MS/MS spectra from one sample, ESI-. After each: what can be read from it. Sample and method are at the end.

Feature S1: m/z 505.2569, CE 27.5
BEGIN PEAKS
  78.9591 | 11 (O3P-)
  152.9960 | 20 (C3H6O5P-)
  171.0063 | 2
  227.0322 | 3
  245.0428 | 2
  277.2171 | 100 (C18H29O2-)
  278.2205 | 11
  505.2568 | 44 (C24H42O9P- (precursor))
END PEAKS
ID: Level 3: LPG 18:3 | C24H43O9P | [M-H]-.

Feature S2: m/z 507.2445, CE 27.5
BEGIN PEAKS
  57.0345 | 6 (C3H5O-)
  59.0138 | 100 (C2H3O2-)
  61.9883 | 16
  69.9675 | 5
  71.0139 | 38 (C3H3O2-)
  72.9933 | 3
  73.0295 | 41 (C3H5O2-)
  79.0555 | 3
  83.0139 | 12 (C4H3O2-)
  85.0296 | 7 (C4H5O2-)
  88.9882 | 4
  89.0246 | 9 (C3H5O3-)
  101.0246 | 38 (C4H5O3-)
  113.0246 | 17 (C5H5O3-)
  115.0037 | 3
  119.0352 | 5 (C4H7O4-)
  125.0974 | 60 (C8H13O-)
  143.0353 | 4 (C6H7O4-)
  149.0459 | 5 (C5H9O5-)
  161.0459 | 14 (C6H9O5-)
  207.1391 | 4 (C13H19O2-)
  221.0668 | 4
  225.1497 | 26 (C13H21O3-)
  387.2029 | 20 (C19H31O8-)
  389.2543 | 8 (C20H37O7-)
  405.2120 | 6 (C19H33O9-)
  447.2224 | 54 (C21H35O10- (loss of C2H4O2))
  448.2272 | 7
END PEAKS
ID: The ion is C23H39O12-.

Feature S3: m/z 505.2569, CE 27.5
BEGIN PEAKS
  78.9591 | 28 (O3P-)
  96.9699 | 2
  152.9960 | 46 (C3H6O5P-)
  171.0065 | 2
  227.0325 | 7 (C6H12O7P-)
  245.0429 | 3
  277.2171 | 100 (C18H29O2-)
  278.2205 | 11
  505.2567 | 84 (C24H42O9P- (precursor))
END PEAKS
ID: Level 3: LPG 18:3 | C24H43O9P | [M-H]-. Double-bond position and branching are not determined.

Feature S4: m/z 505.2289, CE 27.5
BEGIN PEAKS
  59.0138 | 100 (C2H3O2-)
  61.9883 | 34
  71.0139 | 27 (C3H3O2-)
  73.0296 | 31 (C3H5O2-)
  83.0139 | 10 (C4H3O2-)
  85.0296 | 5 (C4H5O2-)
  88.9882 | 2
  89.0246 | 9 (C3H5O3-)
  101.0246 | 35 (C4H5O3-)
  109.0661 | 3
  113.0246 | 12 (C5H5O3-)
  113.0610 | 4
  115.0038 | 4
  119.0355 | 4
  127.0516 | 3
  131.0353 | 3
  133.0146 | 4 (C4H5O5-)
  143.0353 | 4 (C6H7O4-)
  149.0458 | 5 (C5H9O5-)
  161.0458 | 11 (C6H9O5-)
  165.0920 | 4 (C10H13O2-)
  203.0564 | 2
  205.1238 | 7 (C13H17O2-)
  221.0673 | 2
  223.1349 | 7 (C13H19O3-)
  357.0985 | 3
  461.2031 | 5 (C21H33O11- (loss of C2H4O))
  462.1977 | 4
END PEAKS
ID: The ion is C23H37O12-.

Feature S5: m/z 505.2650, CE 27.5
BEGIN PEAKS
  57.0345 | 2 (C3H5O-)
  59.0138 | 11 (C2H3O2-)
  71.0139 | 12 (C3H3O2-)
  73.0296 | 2 (C3H5O2-)
  83.0140 | 1 (C4H3O2-)
  85.0296 | 3 (C4H5O2-)
  87.0088 | 5 (C3H3O3-)
  99.0088 | 1 (C4H3O3-)
  101.0246 | 4 (C4H5O3-)
  113.0247 | 3 (C5H5O3-)
  124.0169 | 2
  125.0247 | 3 (C6H5O3-)
  221.1911 | 14 (C15H25O-)
  222.1944 | 1
  239.2015 | 2 (C15H27O2-)
  257.2119 | 1 (C15H29O3-)
  265.1808 | 9 (C16H25O3-)
  283.1916 | 14 (C16H27O4-)
  284.1947 | 1
  301.2020 | 17 (C16H29O5-)
  302.2052 | 2
  325.2023 | 1 (C18H29O5-)
  427.2339 | 2 (C22H35O8- (loss of C2H6O3))
  445.2441 | 13 (C22H37O9- (loss of C2H4O2))
  446.2473 | 2
  463.2548 | 23 (C22H39O10- (loss of C2H2O))
  464.2583 | 3
  505.2651 | 100 (C24H41O11- (precursor))
END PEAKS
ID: The ion is C24H41O11-.

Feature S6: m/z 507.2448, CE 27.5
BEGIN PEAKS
  59.0138 | 100 (C2H3O2-)
  61.9883 | 45
  71.0139 | 30 (C3H3O2-)
  73.0295 | 26 (C3H5O2-)
  83.0140 | 9 (C4H3O2-)
  85.0295 | 5 (C4H5O2-)
  89.0246 | 8 (C3H5O3-)
  101.0246 | 32 (C4H5O3-)
  113.0246 | 14 (C5H5O3-)
  115.0039 | 10 (C4H3O4-)
  119.0351 | 5 (C4H7O4-)
  128.0359 | 5
  133.0145 | 8 (C4H5O5-)
  135.0455 | 25 (C8H7O2-)
  149.0457 | 9 (C5H9O5-)
  149.0974 | 7 (C10H13O-)
  161.0458 | 10 (C6H9O5-)
  167.1078 | 12 (C10H15O2-)
  179.0351 | 21 (C9H7O4-)
  193.0506 | 4 (C10H9O4-)
  225.1495 | 5 (C13H21O3-)
  234.1500 | 7
  254.1770 | 4
  270.1710 | 12
  329.1027 | 13
  387.2010 | 5 (C19H31O8-)
  391.1026 | 6
  447.2235 | 9 (C21H35O10- (loss of C2H4O2))
END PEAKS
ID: The ion is C23H39O12-.

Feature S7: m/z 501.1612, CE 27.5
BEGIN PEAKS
  59.0138 | 48 (C2H3O2-)
  71.0139 | 24 (C3H3O2-)
  73.0295 | 21 (C3H5O2-)
  83.0139 | 7 (C4H3O2-)
  83.0503 | 3
  85.0295 | 5 (C4H5O2-)
  89.0246 | 6 (C3H5O3-)
  101.0246 | 13 (C4H5O3-)
  113.0247 | 7 (C5H5O3-)
  114.9344 | 4
  115.0038 | 5 (C4H3O4-)
  124.0531 | 4
  128.0354 | 3
  130.0873 | 2
  137.0608 | 2
  138.0689 | 9
  139.0767 | 21 (C8H11O2-)
  151.0767 | 6 (C9H11O2-)
  173.0975 | 3
  175.0248 | 4
  175.0766 | 5 (C11H11O2-)
  191.1079 | 36 (C12H15O2-)
  192.1111 | 3
  219.1028 | 3
  415.1608 | 25 (C19H27O10- (loss of C3H2O3))
  416.1662 | 3
  457.1714 | 100 (C21H29O11- (loss of CO2))
  458.1743 | 15
END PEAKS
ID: The ion is C22H29O13-.

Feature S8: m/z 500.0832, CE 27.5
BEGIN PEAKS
  71.0139 | 9 (C3H3O2-)
  115.0039 | 25 (C4H3O4-)
  133.0145 | 100 (C4H5O5-)
  134.0183 | 2
  135.0455 | 18 (C8H7O2-)
  159.0328 | 2
  160.0407 | 17 (C9H6NO2-)
  179.0352 | 25 (C9H7O4-)
  204.0303 | 6 (C10H6NO4-)
  295.0459 | 3
END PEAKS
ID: Ion C23H18NO12-; neutral C23H19NO12, RDBE 15; structure open.

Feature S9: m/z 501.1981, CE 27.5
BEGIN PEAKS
  59.0138 | 100 (C2H3O2-)
  61.9883 | 2
  71.0139 | 35 (C3H3O2-)
  73.0295 | 51 (C3H5O2-)
  83.0140 | 15 (C4H3O2-)
  85.0297 | 4
  87.0089 | 12 (C3H3O3-)
  89.0246 | 9 (C3H5O3-)
  101.0246 | 39 (C4H5O3-)
  113.0246 | 10 (C5H5O3-)
  119.0351 | 2
  125.0244 | 2
  131.0353 | 4
  143.0354 | 3
  147.1183 | 8 (C11H15-)
  149.0459 | 3
  155.0356 | 2
  161.0458 | 7 (C6H9O5-)
  173.1338 | 56 (C13H17-)
  174.1369 | 4
  191.1444 | 4
  235.1340 | 47 (C14H19O3-)
  235.1579 | 2
  236.1377 | 4
  457.2071 | 24 (C22H33O10- (loss of CO2))
  458.2121 | 4
END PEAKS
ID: Level 4: C23H33O12-.

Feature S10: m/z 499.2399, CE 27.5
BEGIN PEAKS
  55.0187 | 4 (C3H3O-)
  59.0138 | 37 (C2H3O2-)
  61.9883 | 26
  71.0139 | 50 (C3H3O2-)
  73.0295 | 18 (C3H5O2-)
  74.0248 | 5
  83.0139 | 11 (C4H3O2-)
  85.0296 | 23 (C4H5O2-)
  87.0089 | 4
  88.0406 | 4
  89.0246 | 10 (C3H5O3-)
  95.0141 | 4
  99.0090 | 7 (C4H3O3-)
  101.0246 | 43 (C4H5O3-)
  111.0093 | 4
  113.0246 | 19 (C5H5O3-)
  115.0039 | 5 (C4H3O4-)
  128.0354 | 5
  135.0454 | 51 (C8H7O2-)
  154.9988 | 5
  159.0301 | 6 (C6H7O5-)
  161.0459 | 14 (C6H9O5-)
  203.0827 | 4
  219.0776 | 4
  307.1764 | 100 (C14H27O7-)
  308.1787 | 9
  439.2185 | 86 (C19H35O11- (loss of C2H4O2))
  440.2217 | 12
END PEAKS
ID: The ion is C21H39O13-. Class: Fatty Acyls.

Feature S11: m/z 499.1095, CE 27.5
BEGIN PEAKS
  83.0139 | 4 (C4H3O2-)
  99.0090 | 5 (C4H3O3-)
  109.0297 | 10 (C6H5O2-)
  115.0038 | 5 (C4H3O4-)
  135.0453 | 5 (C8H7O2-)
  147.0455 | 5 (C9H7O2-)
  148.0536 | 4
  149.0610 | 100 (C9H9O2-)
  150.0645 | 5
  161.0247 | 7 (C9H5O3-)
  163.0404 | 5 (C9H7O3-)
  165.0559 | 5 (C9H9O3-)
  175.0401 | 17 (C10H7O3-)
  177.0195 | 9 (C9H5O4-)
  193.0508 | 15 (C10H9O4-)
  219.0300 | 35 (C11H7O5-)
  233.0457 | 11 (C12H9O5-)
  237.0405 | 48 (C11H9O6-)
  277.0355 | 9 (C13H9O7-)
  293.0667 | 5 (C14H13O7-)
  319.0462 | 11 (C15H11O8-)
  337.0565 | 54 (C15H13O9-)
  338.0602 | 5
  381.0832 | 9 (C17H17O10-)
  399.0935 | 10 (C17H19O11-)
  439.0886 | 5 (C19H19O12- (loss of C2H4O2))
  481.0986 | 7 (C21H21O13- (loss of H2O))
  499.1092 | 11 (C21H23O14- (precursor))
END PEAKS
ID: Ion C21H23O14-, likely [M-H]- of C21H24O14; structure open.

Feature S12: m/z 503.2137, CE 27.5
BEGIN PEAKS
  59.0138 | 100 (C2H3O2-)
  61.9884 | 3
  71.0139 | 13 (C3H3O2-)
  73.0295 | 4
  83.0141 | 2
  85.0296 | 4 (C4H5O2-)
  89.0245 | 7 (C3H5O3-)
  101.0245 | 9 (C4H5O3-)
  113.0246 | 5 (C5H5O3-)
  115.0039 | 6 (C4H3O4-)
  119.0354 | 2
  133.0146 | 12 (C4H5O5-)
  135.0303 | 4
  221.0824 | 3
  255.0298 | 5
  283.0250 | 4
  357.1927 | 2
  387.1070 | 3
  399.2017 | 2
  417.2120 | 4
  441.2143 | 3
  459.2235 | 83 (C22H35O10- (loss of CO2))
  460.2267 | 14
END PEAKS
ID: The ion is C23H35O12-.

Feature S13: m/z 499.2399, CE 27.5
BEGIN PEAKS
  55.0187 | 4 (C3H3O-)
  59.0138 | 37 (C2H3O2-)
  61.9883 | 26
  71.0139 | 50 (C3H3O2-)
  73.0295 | 18 (C3H5O2-)
  74.0248 | 5
  83.0139 | 11 (C4H3O2-)
  85.0296 | 23 (C4H5O2-)
  87.0089 | 4
  88.0406 | 4
  89.0246 | 10 (C3H5O3-)
  95.0141 | 4
  99.0090 | 7 (C4H3O3-)
  101.0246 | 43 (C4H5O3-)
  111.0093 | 4
  113.0246 | 19 (C5H5O3-)
  115.0039 | 5 (C4H3O4-)
  128.0354 | 5
  135.0454 | 51 (C8H7O2-)
  154.9988 | 5
  159.0301 | 6 (C6H7O5-)
  161.0459 | 14 (C6H9O5-)
  203.0827 | 4
  219.0776 | 4
  307.1764 | 100 (C14H27O7-)
  308.1787 | 9
  439.2185 | 86 (C19H35O11- (loss of C2H4O2))
  440.2217 | 12
END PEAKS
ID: The ion is C21H39O13-. Class: Fatty Acyls.

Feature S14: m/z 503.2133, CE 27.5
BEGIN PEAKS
  57.0345 | 3
  59.0138 | 80 (C2H3O2-)
  61.9884 | 9
  71.0139 | 25 (C3H3O2-)
  73.0295 | 17 (C3H5O2-)
  78.9591 | 7
  83.0140 | 6 (C4H3O2-)
  85.0297 | 9 (C4H5O2-)
  87.0089 | 3
  89.0245 | 8 (C3H5O3-)
  95.0140 | 2
  96.9698 | 4
  99.0089 | 2
  101.0246 | 18 (C4H5O3-)
  113.0247 | 9 (C5H5O3-)
  115.0040 | 3
  119.0351 | 2
  133.0145 | 5 (C4H5O5-)
  161.0458 | 2
  237.1494 | 4 (C14H21O3-)
  399.2003 | 4
  417.2125 | 10 (C20H33O9- (loss of C3H2O3))
  459.2236 | 100 (C22H35O10- (loss of CO2))
  460.2271 | 15
END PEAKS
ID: Ion C23H35O12-, likely [M-H]- of C23H36O12; structure open.

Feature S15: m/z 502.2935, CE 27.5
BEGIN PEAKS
  78.9591 | 7 (O3P-)
  242.0798 | 3
  277.2172 | 100 (C18H29O2-)
  278.2205 | 12
  502.2936 | 11 (C25H45NO7P- (precursor))
END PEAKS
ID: Ion C25H45NO7P-, likely [M-H]- of C25H46NO7P; structure open. Class: Glycerophospholipids.
Possible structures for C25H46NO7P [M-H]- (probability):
  CCC=CCC=CCC=CCCCCCCCC(=O)OCC(O)COP(=O)(O)OCCN(C)C (0.43)
  not listed (0.57)

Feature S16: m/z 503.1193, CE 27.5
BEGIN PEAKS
  59.0138 | 51 (C2H3O2-)
  61.9883 | 9
  71.0139 | 40 (C3H3O2-)
  72.9931 | 5 (C2HO3-)
  73.0295 | 6 (C3H5O2-)
  75.0087 | 5 (C2H3O3-)
  85.0297 | 7 (C4H5O2-)
  89.0245 | 18 (C3H5O3-)
  101.0246 | 12 (C4H5O3-)
  113.0246 | 7 (C5H5O3-)
  115.0039 | 52 (C4H3O4-)
  131.0355 | 5 (C5H7O4-)
  133.0145 | 100 (C4H5O5-)
  134.0375 | 6
  135.0302 | 20 (C4H7O5-)
  149.0458 | 8 (C5H9O5-)
  160.0532 | 8
  179.1079 | 10 (C11H15O2-)
  193.0507 | 7 (C10H9O4-)
  219.0660 | 6 (C12H11O4-)
  223.0974 | 5 (C12H15O4-)
  269.0822 | 4 (C16H13O4-)
  284.1054 | 5
  328.0952 | 6
  341.1257 | 11
  343.1189 | 14 (C19H19O6-)
  387.1084 | 55 (C20H19O8-)
  388.1122 | 8
END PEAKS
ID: The ion is C24H23O12-.

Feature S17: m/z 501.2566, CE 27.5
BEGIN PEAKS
  59.0138 | 16 (C2H3O2-)
  71.0139 | 9 (C3H3O2-)
  73.0295 | 5 (C3H5O2-)
  84.0456 | 4 (C4H6NO-)
  101.0245 | 5 (C4H5O3-)
  101.0721 | 9 (C4H9N2O-)
  102.0562 | 21 (C4H8NO2-)
  109.0409 | 4 (C5H5N2O-)
  114.9342 | 4
  127.0516 | 16 (C5H7N2O2-)
  128.0356 | 75 (C5H6NO3-)
  129.1037 | 4 (C6H13N2O-)
  130.0876 | 19 (C6H12NO2-)
  140.0718 | 5 (C7H10NO2-)
  145.0621 | 17 (C5H9N2O3-)
  146.0462 | 22 (C5H8NO4-)
  171.1502 | 4 (C9H19N2O-)
  180.1031 | 11 (C10H14NO2-)
  191.1080 | 6 (C12H15O2-)
  197.1302 | 4 (C10H17N2O2-)
  223.1091 | 6 (C11H15N2O3-)
  241.1192 | 4 (C11H17N2O4-)
  354.2037 | 13 (C17H28N3O5-)
  372.2138 | 22 (C17H30N3O6-)
  415.1625 | 4
  457.1716 | 16
  483.2461 | 14 (C22H35N4O8- (loss of H2O))
  501.2571 | 100 (C22H37N4O9- (precursor))
END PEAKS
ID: Ion C22H37N4O9-, likely [M-H]- of C22H38N4O9; structure open.

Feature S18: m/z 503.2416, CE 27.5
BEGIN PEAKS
  78.9591 | 43 (O3P-)
  96.9697 | 4
  152.9961 | 56 (C3H6O5P-)
  171.0066 | 16 (C3H8O6P-)
  227.0332 | 3
  231.2118 | 29 (C17H27-)
  232.2153 | 3
  245.0431 | 100 (C6H14O8P-)
  246.0463 | 4
  275.2015 | 45 (C18H27O2-)
  276.2047 | 5
  503.2414 | 35 (C24H40O9P- (precursor))
END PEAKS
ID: lysophosphatidylglycerol; LPG 18:4; C24H41O9P; [M-H]-.

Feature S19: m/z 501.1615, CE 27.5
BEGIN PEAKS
  59.0138 | 41 (C2H3O2-)
  61.9883 | 3
  71.0139 | 18 (C3H3O2-)
  73.0295 | 18 (C3H5O2-)
  83.0139 | 5 (C4H3O2-)
  85.0295 | 4 (C4H5O2-)
  89.0246 | 4 (C3H5O3-)
  96.0092 | 4
  101.0246 | 11 (C4H5O3-)
  109.0658 | 2
  113.0248 | 5 (C5H5O3-)
  124.0532 | 4
  133.0661 | 2
  138.0689 | 10
  139.0767 | 19 (C8H11O2-)
  151.0768 | 8 (C9H11O2-)
  173.0965 | 2
  175.0765 | 5 (C11H11O2-)
  191.1079 | 35 (C12H15O2-)
  192.1111 | 2
  209.1182 | 2
  415.1608 | 23 (C19H27O10- (loss of C3H2O3))
  416.1635 | 3
  457.1713 | 100 (C21H29O11- (loss of CO2))
  458.1747 | 14
END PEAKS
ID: Ion C22H29O13-, likely [M-H]- of C22H30O13; structure open.

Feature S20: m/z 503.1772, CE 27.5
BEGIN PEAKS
  57.0345 | 4
  59.0138 | 100 (C2H3O2-)
  61.9883 | 9
  70.0299 | 5
  71.0139 | 39 (C3H3O2-)
  73.0295 | 30 (C3H5O2-)
  83.0140 | 8 (C4H3O2-)
  85.0295 | 7 (C4H5O2-)
  89.0245 | 24 (C3H5O3-)
  96.0092 | 30
  101.0246 | 29 (C4H5O3-)
  113.0246 | 9 (C5H5O3-)
  114.0199 | 11
  115.0039 | 8 (C4H3O4-)
  131.0354 | 6 (C5H7O4-)
  133.0145 | 11 (C4H5O5-)
  134.0376 | 6
  149.0457 | 12 (C5H9O5-)
  161.0457 | 5 (C6H9O5-)
  175.1127 | 4 (C12H15O-)
  193.1234 | 43 (C12H17O2-)
  203.1077 | 5 (C13H15O2-)
  237.1133 | 41 (C13H17O4-)
  387.1087 | 23 (C20H19O8-)
  415.1973 | 7 (C20H31O9- (loss of C2O4))
  417.1759 | 5 (C19H29O10- (loss of C3H2O3))
  459.1871 | 66 (C21H31O11- (loss of CO2))
  460.1905 | 10
END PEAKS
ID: Ion C22H31O13-, likely [M-H]- of C22H32O13; structure open.

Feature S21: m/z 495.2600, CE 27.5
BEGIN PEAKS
  59.0138 | 100 (C2H3O2-)
  61.9884 | 4
  71.0139 | 25 (C3H3O2-)
  73.0295 | 16 (C3H5O2-)
  83.0140 | 6 (C4H3O2-)
  85.0296 | 6 (C4H5O2-)
  89.0246 | 10 (C3H5O3-)
  101.0246 | 17 (C4H5O3-)
  113.0247 | 17 (C5H5O3-)
  119.0353 | 3
  136.0533 | 3
  151.0768 | 11 (C9H11O2-)
  152.0847 | 14 (C9H12O2-•)
  161.0459 | 5 (C6H9O5-)
  435.2390 | 11 (C24H35O7- (loss of C2H4O2))
  453.2496 | 7 (C24H37O8- (loss of C2H2O))
  495.2588 | 7 (C26H39O9- (precursor))
END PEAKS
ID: The ion is C26H39O9-. Class: Prenol lipids.

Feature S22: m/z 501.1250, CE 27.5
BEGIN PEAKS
  59.0139 | 9 (C2H3O2-)
  71.0138 | 14 (C3H3O2-)
  75.0088 | 10 (C2H3O3-)
  83.0139 | 51 (C4H3O2-)
  87.0088 | 19 (C3H3O3-)
  93.0347 | 18 (C6H5O-)
  96.9602 | 8
  115.0039 | 54 (C4H3O4-)
  119.0503 | 12 (C8H7O-)
  127.0039 | 11 (C5H3O4-)
  133.0146 | 9 (C4H5O5-)
  133.0662 | 100 (C9H9O-)
  145.0664 | 8 (C10H9O-)
  147.0458 | 7 (C9H7O2-)
  149.0611 | 12 (C9H9O2-)
  159.0302 | 49 (C6H7O5-)
  173.0611 | 11 (C11H9O2-)
  174.0172 | 19 (C6H6O6-•)
  175.0250 | 75 (C6H7O6-)
  177.0558 | 33 (C10H9O3-)
  191.0713 | 20 (C11H11O3-)
  221.0458 | 42 (C11H9O5-)
  233.0820 | 13 (C13H13O4-)
  353.0870 | 8 (C16H17O9-)
  383.0985 | 63 (C17H19O10-)
  384.1013 | 8
  441.1043 | 17 (C19H21O12- (loss of C2H4O2))
  501.1240 | 14 (C21H25O14- (precursor))
END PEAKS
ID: The ion is C21H25O14-.

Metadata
Species named by the depositors: Carica papaya
Instrument: Q Exactive
Dataset: Reference metabolome of Carica papaya, several tissues, redundant spectra removed
